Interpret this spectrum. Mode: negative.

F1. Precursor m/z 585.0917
**10-100%** 585.0919 [precursor], 163.0401 [C9H7O3-], 119.0503 [C8H7O-], 161.0244 [C9H5O3-], 343.1033 [C15H19O9-], 505.1350 [C24H25O12-], 181.0507 [C9H9O4-], 133.0296 [C8H5O2-], 135.0452 [C8H7O2-], 59.0138 [C2H3O2-], 71.0139 [C3H3O2-]
**0-10%** 89.0244 [C3H5O3-], 423.0593, 209.0821 [C11H13O4-], 182.0588, 199.0069 [C8H7O4S-], 179.0350 [C9H7O4-], 197.0818 [C10H13O4-], 101.0242 [C4H5O3-], 215.0018 [C8H7O5S-], 61.9882, 261.0068, 135.0297 [C4H7O5-], 506.1385, 79.9574, 169.0140 [C7H5O5-], 125.0243 [C6H5O3-], 75.0087, 85.0296, 177.0401, 344.1062, 88.9880, 113.0249, 495.1491, 96.9602, 177.0545
Annotation: Tentative composition C24H25O15S-. Energy setting: 27.5.

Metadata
Source given for the study: Rosa multiflora
Mass spectrometer: Q Exactive
Title: Reference metabolome of Rosa multiflora, several tissues, redundant spectra removed
